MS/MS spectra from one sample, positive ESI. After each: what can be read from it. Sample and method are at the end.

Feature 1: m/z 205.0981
DOMINANT:
188.071 [C11H10NO2+]; 205.098 [C11H13N2O2+ (precursor)]
INTERMEDIATE:
144.082 [C10H10N+]; 146.061 [C9H8NO+]; 159.091 [C10H11N2+]; 189.075
MINOR:
118.065 [C8H8N+]; 132.082 [C9H10N+]; 147.064; 170.060 [C11H8NO+]
Result: [M+H]+ of Tryptophan (C11H12N2O2); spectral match. NC(Cc1c[nH]c2ccccc12)C(=O)O The spectrum does not separate it from O=C(O)CNCc1c[nH]c2ccccc12. Compound class: Organoheterocyclic compounds > Indoles and derivatives. Observed at 118 s.

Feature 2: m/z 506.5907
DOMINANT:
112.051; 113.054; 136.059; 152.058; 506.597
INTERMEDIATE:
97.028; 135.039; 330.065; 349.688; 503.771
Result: Not annotated. Observed at 123 s.

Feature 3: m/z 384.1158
DOMINANT:
252.074 [C9H10N5O4+ (piece *n1cnc2c(NC(CC(=O)O)C(=O)O)ncnc21)]; 384.117 [C14H18N5O8+ (precursor)]
INTERMEDIATE:
136.062 [C5H6N5+ protonated adenine]; 162.078 [C7H8N5+]; 188.057 [C8H6N5O+]; 192.053; 206.070 [C13H8N3+]; 234.065; 253.077
MINOR:
252.013
Result: [M+H]+, C14H17N5O8, O=C(O)CC(Nc1ncnc2c1ncn2C1OC(CO)C(O)C1O)C(=O)O, S-N6-succinyladenosine [level 2]. Class: Nucleosides, nucleotides, and analogues > Purine nucleosides. Observed at 126 s.

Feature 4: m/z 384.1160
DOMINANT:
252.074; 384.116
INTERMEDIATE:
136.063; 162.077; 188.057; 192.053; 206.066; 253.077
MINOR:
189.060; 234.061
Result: [M+H]+ of S-N6-succinyladenosine (C14H17N5O8); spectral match. O=C(O)CC(Nc1ncnc2c1ncn2C1OC(CO)C(O)C1O)C(=O)O. (Nucleosides, nucleotides, and analogues > Purine nucleosides). Observed at 128 s.

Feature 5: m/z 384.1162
DOMINANT:
252.074 [C9H10N5O4+ (piece *n1cnc2c(NC(CC(=O)O)C(=O)O)ncnc21)]; 384.115 [C14H18N5O8+ (precursor)]
INTERMEDIATE:
136.062 [C5H6N5+ protonated adenine]; 162.078 [C7H8N5+]; 188.057 [C8H6N5O+]; 192.053; 234.065; 253.077
MINOR:
206.067
Result: Putatively S-N6-succinyladenosine (C14H17N5O8, [M+H]+): O=C(O)CC(Nc1ncnc2c1ncn2C1OC(CO)C(O)C1O)C(=O)O. Class: Nucleosides, nucleotides, and analogues > Purine nucleosides. Observed at 129 s.

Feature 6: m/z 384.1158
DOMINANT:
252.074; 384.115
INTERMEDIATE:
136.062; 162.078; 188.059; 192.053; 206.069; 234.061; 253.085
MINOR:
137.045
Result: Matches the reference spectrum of S-N6-succinyladenosine. Formula C14H17N5O8, ion [M+H]+, structure OC(=O)C(CC(=O)O)Nc1ncnc2c1ncn2C1OC(CO)C(O)C1O. Compound class: Purine nucleosides. Observed at 136 s.

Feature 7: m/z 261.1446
DOMINANT:
86.096 [C5H12N+]; 132.102 [C6H14NO2+]; 261.144 [C11H21N2O5+ (precursor)]
INTERMEDIATE:
84.045 [C4H6NO+]; 85.054; 130.051 [C5H8NO3+]; 142.051 [C6H8NO3+]; 154.089; 169.083 [C4H13N2O5+]; 244.117 [C11H18NO5+]
Result: Formula C11H20N2O5, ion [M+H]+. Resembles gamma-Glutamylleucine (CC(C)CC(NC(=O)CCC(N)C(=O)O)C(=O)O) but not peak for peak; possibly an isomer. Compound class: Organic acids and derivatives / Carboxylic acids and derivatives. Observed at 138 s.

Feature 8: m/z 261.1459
DOMINANT:
84.044 [C4H6NO+]; 86.096 [C5H12N+]; 132.101 [C6H14NO2+]; 261.147 [C11H21N2O5+ (precursor)]
INTERMEDIATE:
87.098; 130.053; 133.103; 198.113 [C10H16NO3+]; 243.144; 244.119 [C11H18NO5+]
Result: Level 3: C11H20N2O5 | [M+H]+ | gamma-Glutamylleucine or isomer | CC(C)CC(NC(=O)CCC(N)C(=O)O)C(=O)O. Compound class: Carboxylic acids and derivatives. Observed at 142 s.

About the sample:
Organism: Mus musculus
MS platform: Bruker impact HD (Q-TOF)
Material: fetal liver
Time: embryonic day 17.5
Study: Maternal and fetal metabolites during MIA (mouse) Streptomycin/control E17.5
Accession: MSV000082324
